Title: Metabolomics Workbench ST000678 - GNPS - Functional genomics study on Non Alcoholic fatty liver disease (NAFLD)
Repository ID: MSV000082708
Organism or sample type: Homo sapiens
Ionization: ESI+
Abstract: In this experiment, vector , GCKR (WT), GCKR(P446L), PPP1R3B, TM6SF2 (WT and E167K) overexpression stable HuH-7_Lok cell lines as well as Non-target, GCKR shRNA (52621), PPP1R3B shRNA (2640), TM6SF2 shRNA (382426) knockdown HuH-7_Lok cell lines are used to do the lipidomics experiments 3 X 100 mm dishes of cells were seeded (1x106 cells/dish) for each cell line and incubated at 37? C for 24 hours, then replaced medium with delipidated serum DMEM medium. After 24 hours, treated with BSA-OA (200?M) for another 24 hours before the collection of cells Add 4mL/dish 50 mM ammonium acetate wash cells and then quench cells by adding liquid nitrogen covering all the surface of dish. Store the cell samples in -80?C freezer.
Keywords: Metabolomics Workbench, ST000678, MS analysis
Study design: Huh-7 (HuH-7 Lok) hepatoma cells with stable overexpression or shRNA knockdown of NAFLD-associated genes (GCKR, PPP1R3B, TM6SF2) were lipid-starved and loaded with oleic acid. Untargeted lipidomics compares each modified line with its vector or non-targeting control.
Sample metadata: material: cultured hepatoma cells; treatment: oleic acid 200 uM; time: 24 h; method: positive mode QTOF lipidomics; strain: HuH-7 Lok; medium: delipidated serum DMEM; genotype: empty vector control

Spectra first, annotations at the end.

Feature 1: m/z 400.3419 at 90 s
59.061 1
85.029 5 C4H5O2+
88.113 10 C5H14N+
95.085 1 C7H11+
119.085 5 C9H11+
135.083 1
136.061 1 C4H10NO4+
239.235 1 C16H31O+
251.097 2
267.264 1
299.164 1
311.292 1 C20H39O2+ loss of C3H7NO2
318.122 3
341.093 1
341.198 1
341.268 5 C20H37O4+ loss of C3H9N
355.176 1
382.235 1
383.156 1
383.223 7
383.276 1
400.342 100 C23H46NO4+ (precursor)
Feature 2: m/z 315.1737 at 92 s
72.082 3
90.094 3
91.055 17 C7H7+
115.054 11 C9H7+
117.070 100 C9H9+
193.101 3
195.115 6 C15H15+
315.172 63 C23H23O+ (precursor)
Feature 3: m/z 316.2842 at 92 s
91.054 17 C7H7+
92.059 9
95.088 3
106.087 2
115.054 10
116.061 5
117.070 100 C9H9+
118.073 56
161.125 3
195.115 4
196.120 5
214.949 3
245.229 6
253.250 4
255.230 5 C16H31O2+ loss of C2H7NO
256.963 12
257.248 3
258.280 3
263.232 6
281.248 10 C18H33O2+ loss of H2O + NH3
299.264 10
316.284 19 C18H38NO3+ (precursor)
Feature 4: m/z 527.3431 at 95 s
122.071 22 C6H8N3+
126.036 2
406.274 25
466.960 1
467.102 1
510.406 1
525.656 1
527.340 100 C30H47N4O2S+ (precursor)
Feature 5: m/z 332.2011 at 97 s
91.054 17 C7H7+
115.054 8 C9H7+
117.070 97 C9H9+
149.060 2
193.102 2
195.118 5
240.269 4
314.182 1
315.175 100 C23H23O+ loss of NH3
315.270 1
Feature 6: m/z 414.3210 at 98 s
57.072 2
59.063 1
71.086 3
85.103 2
88.114 3
89.060 5
121.064 11 C8H9O+
133.087 7
147.078 2
149.099 1
165.092 11
177.114 3
183.104 1
209.118 4
227.131 2
247.204 4
271.153 76 C14H23O5+
291.231 4
397.294 100 C23H41O5+ loss of NH3
414.319 62 C23H44NO5+ (precursor)
Feature 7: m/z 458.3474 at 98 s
71.088 1
85.100 1
88.112 1
89.059 2
121.065 5 C8H9O+
127.145 1
133.084 6
165.090 4 C10H13O2+
177.115 2
209.118 4 C12H17O3+
227.130 2
247.208 3
271.151 2
291.230 3
296.291 1
297.302 1
315.180 32 C16H27O6+
335.267 1
398.260 1
400.342 1
441.322 64 C25H45O6+ loss of NH3
458.344 100 C25H48NO6+ (precursor)
Feature 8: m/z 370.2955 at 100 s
71.087 5
85.100 2
88.117 2
89.060 4
93.071 3
121.065 21 C8H9O+
127.148 2
133.085 5
142.079 3
147.075 2
157.097 2
165.091 20 C10H13O2+
203.142 7 C14H19O+
227.128 100 C12H19O4+
291.226 3
329.168 12
335.264 2
353.168 2
353.196 6
353.272 31
353.348 2
370.295 83 C21H40NO4+ (precursor)
Feature 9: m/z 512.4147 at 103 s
89.060 5 C4H9O2+
133.085 10 C6H13O3+
177.112 5 C8H17O4+
195.121 1
213.221 1
221.139 2 C10H21O5+
239.145 1
257.246 1
265.165 1
283.174 2 C12H27O7+
301.269 1
309.193 1
327.201 39 C14H31O8+
495.389 22 C26H55O8+ loss of NH3
510.778 1
512.415 100 C26H58NO8+ (precursor)
Feature 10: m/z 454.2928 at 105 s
57.072 1
62.064 1
95.088 1
155.004 1
198.052 1
216.065 1
282.280 5 C18H36NO+
293.173 1
313.273 56 C19H37O3+
353.210 1
393.241 4 C19H38O6P+ loss of C2H7NO
413.267 5 C19H42O7P+ loss of C2H3N
419.310 1
436.282 21 C21H43NO6P+ loss of H2O
454.292 100 C21H45NO7P+ (precursor)
Feature 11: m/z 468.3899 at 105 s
89.060 9
133.085 13
177.111 8
195.122 2
221.138 1
239.149 3 C10H23O6+
283.174 62 C12H27O7+
451.361 38 C24H51O7+ loss of NH3
468.389 100 C24H54NO7+ (precursor)
Feature 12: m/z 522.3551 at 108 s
86.096 1
104.107 4 C5H14NO+
124.999 1 C2H6O4P+
184.072 21 C5H15NO4P+
339.289 1 C21H39O3+
445.271 1
504.344 10 C26H51NO6P+ loss of H2O
520.693 1
522.357 100 C26H53NO7P+ (precursor)
Feature 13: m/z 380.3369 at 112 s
71.088 1
89.060 9
102.127 27
133.085 8
149.021 1
151.097 3
177.112 5
195.122 44 C8H19O5+
251.047 6
362.164 1
363.166 1
363.311 100 C20H43O5+ loss of NH3
380.337 39 C20H46NO5+ (precursor)
Feature 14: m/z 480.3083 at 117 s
62.063 1
69.073 1
121.099 1
155.005 1
216.066 1
265.245 1
308.297 3
339.291 39 C21H39O3+
419.254 3 C21H40O6P+ loss of C2H7NO
462.302 17
463.370 1
480.307 100 C23H47NO7P+ (precursor)
Feature 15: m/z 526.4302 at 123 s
89.061 6
133.086 13
177.111 7
221.139 2
239.149 1
283.175 2 C12H27O7+
309.189 1
327.201 52 C14H31O8+
509.188 1
509.403 14 C27H57O8+ loss of NH3
524.756 1
526.431 100 C27H60NO8+ (precursor)
Feature 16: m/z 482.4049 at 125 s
89.060 11
133.086 18
177.111 11
195.122 2
221.140 1
239.148 3
283.175 80 C12H27O7+
465.379 29 C25H53O7+ loss of NH3
480.874 1
482.405 100 C25H56NO7+ (precursor)
Feature 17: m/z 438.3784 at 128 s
89.061 15
133.085 23
151.097 2
177.112 6
195.122 3
221.137 1
239.149 100 C10H23O6+
421.352 52 C23H49O6+ loss of NH3
438.378 87 C23H52NO6+ (precursor)
Feature 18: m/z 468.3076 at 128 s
88.113 7 C5H14N+
89.060 4 C4H9O2+
133.088 9 C9H11N+•
177.107 4
190.165 4
253.254 4 C17H33O+
283.174 25
283.191 7
293.173 3
307.208 5
327.290 41 C20H39O3+
327.313 4
407.257 14 C20H40O6P+ loss of C2H7NO
407.898 3
415.321 17
433.328 9
450.292 4
450.304 10
451.321 7
451.353 27
451.379 6
468.311 100 C22H47NO7P+ (precursor)
Feature 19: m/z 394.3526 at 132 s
89.060 16
107.071 2
133.086 19
151.097 4 C6H15O4+
177.113 6
195.123 100 C8H19O5+
377.327 72 C21H45O5+ loss of NH3
394.354 57 C21H48NO5+ (precursor)
Feature 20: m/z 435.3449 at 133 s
59.063 32
93.072 6
109.104 5
135.121 5
145.097 7
159.120 6
161.134 5
179.181 5
199.142 6
243.207 5
269.185 7
305.249 6 C20H33O2+
352.192 5
353.320 32 C26H41+ loss of CH6O4
357.313 9 C25H41O+ loss of C2H6O3
363.303 13 C27H39+ loss of H8O4
371.333 39
381.315 55 C27H41O+ loss of 3 H2O
399.327 96 C27H43O2+ loss of 2 H2O
400.325 12
417.334 100 C27H45O3+ loss of H2O
418.361 5
Feature 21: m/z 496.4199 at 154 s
71.086 1
85.102 1
89.061 5
133.085 7
177.111 5
195.117 1
221.133 1
237.110 1
239.145 2
283.175 25 C12H27O7+
285.284 1
329.304 2
377.125 1
391.324 1
435.358 1
443.355 1
461.360 2
478.225 1
479.394 47 C26H55O7+ loss of NH3
496.420 100 C26H58NO7+ (precursor)
Feature 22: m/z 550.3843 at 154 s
104.106 2 C5H14NO+
119.087 4
120.088 2
133.065 1 C9H9O+
184.074 10 C5H15NO4P+
238.166 1
264.134 1
398.195 2
412.182 1
490.179 1
532.381 10
533.243 1
533.277 23
550.383 100 C28H57NO7P+ (precursor)
Feature 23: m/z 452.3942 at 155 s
89.060 13
133.086 22
151.096 3
177.110 6
195.121 3
239.148 100 C10H23O6+
435.368 50 C24H51O6+ loss of NH3
452.394 100 C24H54NO6+ (precursor)
Feature 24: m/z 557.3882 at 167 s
89.060 1
122.072 17 C6H8N3+
126.037 1
133.087 1
177.111 1
313.305 1
436.324 25 C26H46NO2S+
436.770 1
548.902 4
555.620 1
557.389 100 C32H53N4O2S+ (precursor)
Feature 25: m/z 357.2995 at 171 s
55.059 2
57.072 2
69.073 5
79.057 2
81.072 4
83.086 4 C6H11+
93.070 3
95.085 5 C7H11+
107.084 4
109.102 4 C8H13+
121.101 10 C9H13+
125.096 2
135.116 12 C10H15+
149.129 7
163.152 3
165.160 4
247.242 37 C18H31+
265.253 72 C18H33O+ loss of C3H8O3
283.263 13 C18H35O2+ loss of C3H6O2
338.989 2
339.291 89 C21H39O3+ loss of H2O
357.299 100 C21H41O4+ (precursor)

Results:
1 (400.3419): Level 3: CAR 16:0 | C23H45NO4 | [M+H]+.
2 (315.1737): Ion formula probably C23H23O+.
3 (316.2842): Ion formula C18H38NO3+; adduct and structure open. Estimated probability 0.99.
4 (527.3431): Likely formula C30H47N4O2S ([M]+, ion C30H47N4O2S+). Class: Diazines. Estimated probability 0.94.
Structure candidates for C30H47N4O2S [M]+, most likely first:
CCCCCC=CCC=CCCCCCCCC(=O)OCCc1sc[n+](Cc2cnc(C)nc2N)c1C (in silico): 0.13
CCCCCC=CCC=CCCCCCCCC(=O)Nc1nc(C)ncc1C[n+]1csc(CCO)c1C (in silico): 0.06
none of these: 0.81
5 (332.2011): Ion formula probably C23H26NO+.
6 (414.3210): Likely formula C23H40O5 ([M+NH4]+, ion C23H44NO5+). Estimated probability 0.94.
Structure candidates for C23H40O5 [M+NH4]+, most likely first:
CCCCCCC(C)(C)c1ccc(OCCOCCOCCOCCO)cc1: 0.30
none of these: 0.70
7 (458.3474): Likely formula C25H44O6 ([M+NH4]+, ion C25H48NO6+). Class: Benzene and substituted derivatives. Estimated probability 0.99.
Structure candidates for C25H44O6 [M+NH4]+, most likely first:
CCCCCCC(C)(C)c1ccc(OCCOCCOCCOCCOCCO)cc1: 0.50
CCCCCCCCCc1ccc(OCCOCCOCCOCCOCCO)cc1: 0.06
CCC(C)CCC(CC)c1ccc(OCCOCCOCCOCCOCCO)cc1: 0.04
CCCCCC(C)(CC)c1ccc(OCCOCCOCCOCCOCCO)cc1: 0.04
none of these: 0.36
8 (370.2955): Likely formula C21H36O4 ([M+NH4]+, ion C21H40NO4+). Estimated probability 0.96.
Structure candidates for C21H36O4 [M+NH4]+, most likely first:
CCCCCCC(C)(C)c1ccc(OCCOCCOCCO)cc1: 0.38
none of these: 0.62
9 (512.4147): Likely formula C26H54O8 ([M+NH4]+, ion C26H58NO8+). Class: Organooxygen compounds. Estimated probability 0.97.
Structure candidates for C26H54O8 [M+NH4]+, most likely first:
Dodecylheptaglycol, CCCCCCCCCCCCOCCOCCOCCOCCOCCOCCOCCO: 0.18
CCCCCCCCCCC(C)OCCOCCOCCOCCOCCOCCOCCO (in silico): 0.07
CCCCCCCC(CCCC)OCCOCCOCCOCCOCCOCCOCCO: 0.06
none of these: 0.69
10 (454.2928): Fragments are those of a lysophosphatidylethanolamine. Mass fits LPE 16:0, C21H44NO7P, as [M+H]+.
11 (468.3899): Likely formula C24H50O7 ([M+NH4]+, ion C24H54NO7+). Class: Organooxygen compounds. Estimated probability 0.98.
Structure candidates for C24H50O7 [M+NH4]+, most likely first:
Hexaethylene glycol monododecyl ether, CCCCCCCCCCCCOCCOCCOCCOCCOCCOCCO: 0.45
CCCCCCCCCCC(C)OCCOCCOCCOCCOCCOCCO (in silico): 0.04
CCCCCCCC(CCCC)OCCOCCOCCOCCOCCOCCO: 0.03
none of these: 0.48
12 (522.3551): lysophosphatidylcholine; LPC 18:1; C26H52NO7P; [M+H]+.
13 (380.3369): Ion formula C20H46NO5+; adduct and structure open. Class: Organooxygen compounds. Estimated probability 0.99.
14 (480.3083): LPE 18:1, C23H46NO7P, [M+H]+; lysophosphatidylethanolamine by its class-specific fragments.
15 (526.4302): Likely formula C27H56O8 ([M+NH4]+, ion C27H60NO8+). Class: Organooxygen compounds. Estimated probability 0.92.
16 (482.4049): Likely formula C25H52O7 ([M+NH4]+, ion C25H56NO7+). Class: Organooxygen compounds.
Structure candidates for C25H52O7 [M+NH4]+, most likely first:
CCCCCCCCCCCCCOCCOCCOCCOCCOCCOCCO: 0.22
CCCCCCCCCCCC(C)OCCOCCOCCOCCOCCOCCO (in silico): 0.10
none of these: 0.68
17 (438.3784): Likely formula C23H48O6 ([M+NH4]+, ion C23H52NO6+). Class: Organooxygen compounds.
Structure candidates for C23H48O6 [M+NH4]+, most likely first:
2-[2-[2-[2-(2-tridecoxyethoxy)ethoxy]ethoxy]ethoxy]ethanol, CCCCCCCCCCCCCOCCOCCOCCOCCOCCO: 0.20
CCCCCCCCCCCC(C)OCCOCCOCCOCCOCCO (in silico): 0.08
CC(C)CC(C)CCCC(C)CCOCCOCCOCCOCCOCCO: 0.03
none of these: 0.69
18 (468.3076): Level 3: LPE 17:0 | C22H46NO7P | [M+H]+.
19 (394.3526): Likely formula C21H44O5 ([M+NH4]+, ion C21H48NO5+). Class: Organooxygen compounds. Estimated probability 0.95.
Structure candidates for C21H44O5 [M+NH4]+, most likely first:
2-[2-[2-(2-tridecoxyethoxy)ethoxy]ethoxy]ethanol, CCCCCCCCCCCCCOCCOCCOCCOCCO: 0.26
2-[2-[2-[2-(11-methyldodecoxy)ethoxy]ethoxy]ethoxy]ethanol, CC(C)CCCCCCCCCCOCCOCCOCCOCCO: 0.03
none of these: 0.71
20 (435.3449): Likely formula C27H46O4 ([M+H]+, ion C27H47O4+).
Structure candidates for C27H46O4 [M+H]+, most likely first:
CC(C)CCCC(C)C1CCC2C(CC(=O)O)C(C3(C)CCC(O)CC3=O)CCC12C: 0.24
CC(C)CCCC(C)C1CCC2C3CC(=O)OC(C)(CCCCC(=O)O)C3CCC12C: 0.13
CC(C)CCCC(C)C1CCC2C3CC(O)C4(O)CC(O)CC(=O)C4(C)C3CCC12C: 0.04
CC(C)CCCC(C)C1CCC2C3C(O)C(=O)C4CC(O)CCC4(C)C3(O)CCC12C: 0.03
CC(C)CCCC(C)C1CCC2C3C(=O)C(O)C4(O)CC(O)CCC4(C)C3CCC12C: 0.03
none of these: 0.53
21 (496.4199): Likely formula C26H54O7 ([M+NH4]+, ion C26H58NO7+). Class: Organooxygen compounds. Estimated probability 0.96.
Structure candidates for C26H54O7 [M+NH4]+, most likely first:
3,6,9,12,15,18-Hexaoxadotriacontan-1-ol, CCCCCCCCCCCCCCOCCOCCOCCOCCOCCOCCO: 0.30
CCCCCCCCCCCCC(C)OCCOCCOCCOCCOCCOCCO (in silico): 0.07
none of these: 0.63
22 (550.3843): LPC 20:1, C28H56NO7P, [M+H]+; lysophosphatidylcholine by its class-specific fragments.
23 (452.3942): Likely formula C24H50O6 ([M+NH4]+, ion C24H54NO6+). Class: Organooxygen compounds.
Structure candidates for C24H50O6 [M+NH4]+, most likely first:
CCCCCCCCCCCCCCOCCOCCOCCOCCOCCO: 0.43
CCCCCCCCCCCCC(C)OCCOCCOCCOCCOCCO (in silico): 0.05
none of these: 0.52
24 (557.3882): Likely formula C32H53N4O2S ([M]+, ion C32H53N4O2S+). Class: Diazines.
Structure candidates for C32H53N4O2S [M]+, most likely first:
CCCCCCCCC=CCCCCCCCCCC(=O)OCCc1sc[n+](Cc2cnc(C)nc2N)c1C (in silico): 0.12
CCCCCCCCC=CCCCCCCCCCC(=O)Nc1nc(C)ncc1C[n+]1csc(CCO)c1C (in silico): 0.08
none of these: 0.80
25 (357.2995): Ion formula C21H41O4+; adduct and structure open. Class: Glycerolipids.
